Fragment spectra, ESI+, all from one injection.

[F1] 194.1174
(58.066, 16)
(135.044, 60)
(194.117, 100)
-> C11H16NO2+; most likely C11H15NO2 as [M+H]+. No structure assigned. (p = 0.92). Retention time: 1.1 min.
Structure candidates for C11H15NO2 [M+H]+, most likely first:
  pentyl pyridine-4-carboxylate, CCCCCOC(=O)c1ccncc1: 0.24
  1,3-Benzodioxolylbutanamine, CCC(N)Cc1ccc2c(c1)OCO2: 0.03
  something else: 0.73
Annotated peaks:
  194.117 = precursor
  135.044 = C8H7O2+ loss of C3H9N
  58.066 = C3H8N+ loss of C8H8O2

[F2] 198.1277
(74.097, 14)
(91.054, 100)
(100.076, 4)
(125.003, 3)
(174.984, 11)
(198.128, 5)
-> Composition C14H16N+; not identified further. (p = 1.00). Retention time: 2.7 min.
Annotated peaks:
  198.128 = precursor
  91.054 = C7H7+ loss of C7H9N

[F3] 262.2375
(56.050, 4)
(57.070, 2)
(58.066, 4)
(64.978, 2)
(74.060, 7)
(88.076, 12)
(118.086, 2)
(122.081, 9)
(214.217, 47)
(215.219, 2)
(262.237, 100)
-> Composition C14H32NO3+; not identified further. (p = 0.98). Retention time: 4.4 min.
Annotated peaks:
  262.237 = precursor
  214.217 = C13H28NO+ loss of CH4O2
  122.081 = C4H12NO3+ loss of C10H20
  118.086 = C5H12NO2+ loss of C9H20O
  88.076 = C4H10NO+ loss of C10H22O2
  74.060 = C3H8NO+ loss of C11H24O2
  58.066 = C3H8N+
  57.070 = C4H9+
  56.050 = C3H6N+

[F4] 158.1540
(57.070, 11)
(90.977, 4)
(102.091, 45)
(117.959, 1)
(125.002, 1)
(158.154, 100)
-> C9H20NO+; most likely C9H19NO as [M+H]+. No structure assigned. (p = 0.97). Retention time: 4.6 min.
Annotated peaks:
  158.154 = precursor
  102.091 = C5H12NO+ loss of C4H8
  57.070 = C4H9+ loss of C5H11NO

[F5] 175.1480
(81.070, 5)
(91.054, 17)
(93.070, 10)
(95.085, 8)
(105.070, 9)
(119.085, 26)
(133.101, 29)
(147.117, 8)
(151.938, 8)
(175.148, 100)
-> Composition C13H19+; not identified further. (p = 1.00). Retention time: 4.7 min.
Structure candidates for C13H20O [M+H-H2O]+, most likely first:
  2,5,5-trimethyl-1,3,6,7-tetrahydronaphthalen-2-ol, CC1(O)CC=C2C(=CCCC2(C)C)C1: 0.12
  CC1=CC2=CC(O)CC(C)(C)C2CC1 (in silico): 0.03
  something else: 0.85
Annotated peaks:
  175.148 = precursor
  147.117 = C11H15+ loss of C2H4
  133.101 = C10H13+ loss of C3H6
  119.085 = C9H11+ loss of C4H8
  105.070 = C8H9+ loss of C5H10
  95.085 = C7H11+ loss of C6H8
  93.070 = C7H9+ loss of C6H10
  91.054 = C7H7+ loss of C6H12
  81.070 = C6H9+ loss of C7H10

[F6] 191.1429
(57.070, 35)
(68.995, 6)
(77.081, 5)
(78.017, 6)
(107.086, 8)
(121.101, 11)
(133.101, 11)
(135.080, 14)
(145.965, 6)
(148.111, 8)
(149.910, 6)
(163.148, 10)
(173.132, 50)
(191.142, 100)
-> Composition C13H19O+; not identified further. (p = 0.99). Retention time: 4.8 min.
Annotated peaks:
  191.142 = precursor
  173.132 = C13H17+ loss of H2O
  163.148 = C12H19+ loss of CO
  135.080 = C9H11O+ loss of C4H8
  133.101 = C10H13+ loss of C3H6O
  121.101 = C9H13+ loss of C4H6O
  107.086 = C8H11+ loss of C5H8O
  57.070 = C4H9+ loss of C9H10O

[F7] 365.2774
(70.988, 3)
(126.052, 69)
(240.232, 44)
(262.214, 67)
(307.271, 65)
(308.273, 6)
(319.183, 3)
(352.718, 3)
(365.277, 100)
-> Lauramidopropyl betaine, CCCCCCCCCCCC(=O)NCCC[N+](C)(C)CC(=O)[O-] or a close isomer (C19H38N2O3, [M+Na]+). (p = 0.94). Retention time: 4.9 min.
Structure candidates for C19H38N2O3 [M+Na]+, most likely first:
  Lauramidopropyl betaine, CCCCCCCCCCCC(=O)NCCC[N+](C)(C)CC(=O)[O-]: 0.94
  something else: 0.06
Annotated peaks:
  365.277 = precursor
  307.271 = C17H36N2NaO+ loss of C2H2O2
  262.214 = C15H29NNaO+ loss of C4H9NO2
  240.232 = C15H30NO+ loss of C4H8NNaO2
  126.052 = C4H9NNaO2+

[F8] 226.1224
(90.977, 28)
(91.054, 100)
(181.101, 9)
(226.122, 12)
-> Composition C15H16NO+; not identified further. (p = 1.00). Retention time: 5.0 min.
Annotated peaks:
  226.122 = precursor
  181.101 = C14H13+ loss of CH3NO
  91.054 = C7H7+ loss of C8H9NO

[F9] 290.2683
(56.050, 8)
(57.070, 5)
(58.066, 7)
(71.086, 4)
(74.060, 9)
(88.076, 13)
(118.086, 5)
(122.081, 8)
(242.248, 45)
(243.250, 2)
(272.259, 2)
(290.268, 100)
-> C16H36NO3+; most likely C16H35NO3 as [M+H]+. No structure assigned. Likely class: Organonitrogen compounds. (p = 0.90). Retention time: 5.1 min.
Structure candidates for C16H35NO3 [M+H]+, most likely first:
  N,N-bis(2-hydroxyethyl)dodecan-1-amine oxide, CCCCCCCCCCCC[N+]([O-])(CCO)CCO: 0.49
  something else: 0.51
Annotated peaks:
  290.268 = precursor
  272.259 = C16H34NO2+ loss of H2O
  242.248 = C15H32NO+ loss of CH4O2
  122.081 = C4H12NO3+ loss of C12H24
  118.086 = C5H12NO2+ loss of C11H24O
  88.076 = C4H10NO+
  74.060 = C3H8NO+
  71.086 = C5H11+
  58.066 = C3H8N+
  57.070 = C4H9+
  56.050 = C3H6N+

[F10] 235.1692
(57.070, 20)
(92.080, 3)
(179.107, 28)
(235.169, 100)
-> C15H23O2+; most likely C15H22O2 as [M+H]+. No structure assigned. (p = 0.91). Retention time: 6.3 min.
Structure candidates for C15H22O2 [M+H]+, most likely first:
  3,5-Ditert-butyl-4-hydroxybenzaldehyde, CC(C)(C)c1cc(C=O)cc(C(C)(C)C)c1O: 0.32
  3,5-Di-tert-butylsalicylaldehyde, CC(C)(C)c1cc(C=O)c(O)c(C(C)(C)C)c1: 0.09
  1-(4-butoxyphenyl)pentan-1-one, CCCCOc1ccc(C(=O)CCCC)cc1: 0.09
  something else: 0.50
Annotated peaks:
  235.169 = precursor
  179.107 = C11H15O2+ loss of C4H8
  57.070 = C4H9+ loss of C11H14O2

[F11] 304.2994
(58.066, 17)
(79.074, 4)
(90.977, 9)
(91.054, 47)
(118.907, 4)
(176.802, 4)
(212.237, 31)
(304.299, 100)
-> Benzododecinium, CCCCCCCCCCCC[N+](C)(C)Cc1ccccc1 or a close isomer (C21H38N, [M]+). Likely class: Benzene and substituted derivatives. (p = 0.95). Retention time: 6.3 min.
Structure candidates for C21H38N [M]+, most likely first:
  Benzododecinium, CCCCCCCCCCCC[N+](C)(C)Cc1ccccc1: 0.95
  something else: 0.05
Annotated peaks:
  304.299 = precursor
  212.237 = C14H30N+ loss of C7H8
  91.054 = C7H7+
  58.066 = C3H8N+

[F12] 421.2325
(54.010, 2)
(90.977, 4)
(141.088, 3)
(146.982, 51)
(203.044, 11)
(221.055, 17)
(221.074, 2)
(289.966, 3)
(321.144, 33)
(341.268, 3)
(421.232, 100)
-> C18H39NaO7P+; most likely C18H39O7P as [M+Na]+. No structure assigned. Likely class: Organic phosphoric acids and derivatives. (p = 1.00). Retention time: 6.5 min.
Structure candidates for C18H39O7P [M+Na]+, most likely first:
  Tri(butoxyethyl)phosphate, CCCCOCCOP(=O)(OCCOCCCC)OCCOCCCC: 0.17
  something else: 0.83
Annotated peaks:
  421.232 = precursor
  341.268 = C18H38NaO4+ loss of HPO3
  321.144 = C12H27NaO6P+ loss of C6H12O
  221.055 = C6H15NaO5P+
  203.044 = C6H13NaO4P+
  146.982 = C2H5NaO4P+
  141.088 = C6H14NaO2+

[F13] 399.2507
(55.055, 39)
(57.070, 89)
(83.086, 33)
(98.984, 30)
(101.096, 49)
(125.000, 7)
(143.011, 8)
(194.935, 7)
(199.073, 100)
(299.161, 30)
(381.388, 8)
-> [M+H]+ of C18H39O7P: Tri(butoxyethyl)phosphate, CCCCOCCOP(=O)(OCCOCCCC)OCCOCCCC. (p = 0.97). Retention time: 6.5 min.
Structure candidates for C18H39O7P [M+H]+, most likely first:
  Tri(butoxyethyl)phosphate, CCCCOCCOP(=O)(OCCOCCCC)OCCOCCCC: 0.97
  something else: 0.03
Annotated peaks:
  299.161 = C12H28O6P+ from *OP(=O)(OCCOCCCC)OCCOCCCC
  199.073 = C6H16O5P+
  143.011 = C2H8O5P+
  125.000 = C2H6O4P+
  101.096 = C6H13O+ from *CCOCCCC
  98.984 = H4O4P+
  83.086 = C6H11+
  57.070 = C4H9+ from *CCCC
  55.055 = C4H7+

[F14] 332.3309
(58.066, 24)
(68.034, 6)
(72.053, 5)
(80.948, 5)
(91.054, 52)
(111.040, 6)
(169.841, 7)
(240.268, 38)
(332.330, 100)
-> Benzyl-dimethyl-tetradecylammonium, CCCCCCCCCCCCCC[N+](C)(C)Cc1ccccc1 or a close isomer (C23H42N, [M]+). (p = 0.94). Retention time: 7.1 min.
Structure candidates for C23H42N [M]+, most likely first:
  Benzyl-dimethyl-tetradecylammonium, CCCCCCCCCCCCCC[N+](C)(C)Cc1ccccc1: 0.94
  something else: 0.06
Annotated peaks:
  332.330 = precursor
  240.268 = C16H34N+ loss of C7H8
  91.054 = C7H7+
  58.066 = C3H8N+

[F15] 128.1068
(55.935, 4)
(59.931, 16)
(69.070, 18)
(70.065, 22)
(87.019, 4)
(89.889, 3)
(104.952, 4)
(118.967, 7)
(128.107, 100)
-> Composition C7H14NO+; not identified further. (p = 0.99). Retention time: 8.8 min.
Structure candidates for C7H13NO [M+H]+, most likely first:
  1-acetylpiperidine, CC(=O)N1CCCCC1: 0.13
  something else: 0.87
Annotated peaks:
  128.107 = precursor
  70.065 = C4H8N+ loss of C3H6O
  69.070 = C5H9+ loss of C2H5NO

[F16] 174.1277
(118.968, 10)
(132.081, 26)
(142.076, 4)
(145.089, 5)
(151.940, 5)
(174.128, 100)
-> C12H16N+; most likely C12H15N as [M+H]+. No structure assigned. (p = 0.91). Retention time: 9.3 min.
Annotated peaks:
  174.128 = precursor
  145.089 = C10H11N+•
  132.081 = C9H10N+ loss of C3H6

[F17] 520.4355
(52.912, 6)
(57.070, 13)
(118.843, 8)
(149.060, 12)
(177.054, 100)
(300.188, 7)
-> C32H58NO4+; most likely C32H54O4 as [M+NH4]+. No structure assigned. (p = 0.97). Retention time: 10.0 min.
Annotated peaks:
  177.054 = C10H9O3+
  149.060 = C9H9O2+
  57.070 = C4H9+

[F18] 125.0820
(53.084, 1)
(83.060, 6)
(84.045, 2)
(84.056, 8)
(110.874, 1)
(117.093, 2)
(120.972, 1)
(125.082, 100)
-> Composition C5H9N4+; not identified further. (p = 1.00). Retention time: 10.6 min.
Annotated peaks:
  125.082 = precursor
  84.056 = C3H6N3+ loss of C2H3N
  83.060 = C4H7N2+ loss of CH2N2

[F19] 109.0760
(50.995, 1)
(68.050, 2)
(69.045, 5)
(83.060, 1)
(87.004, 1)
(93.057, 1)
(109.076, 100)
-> Composition C6H9N2+; not identified further. (p = 1.00). Retention time: 11.7 min.
Annotated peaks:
  109.076 = precursor
  93.057 = C6H7N+•
  83.060 = C4H7N2+ loss of C2H2
  69.045 = C3H5N2+ loss of C3H4
  68.050 = C4H6N+ loss of C2H3N

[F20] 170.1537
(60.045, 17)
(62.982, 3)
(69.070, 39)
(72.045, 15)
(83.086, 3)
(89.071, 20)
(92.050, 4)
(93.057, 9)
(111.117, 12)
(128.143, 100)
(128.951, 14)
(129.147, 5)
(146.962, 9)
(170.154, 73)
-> Composition C10H20NO+; not identified further. (p = 1.00). Retention time: 11.7 min.
Annotated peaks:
  170.154 = precursor
  128.143 = C8H18N+ loss of C2H2O
  111.117 = C8H15+ loss of C2H5NO
  72.045 = C3H6NO+ loss of C7H14
  69.070 = C5H9+ loss of C5H11NO
  60.045 = C2H6NO+ loss of C8H14

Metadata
Instrument: Q Exactive
Method: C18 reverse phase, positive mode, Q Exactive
Run type: blank
Project: CMI - SEED - Cecum Metabolomics
Tags: rat, cecum, SEED, CMI
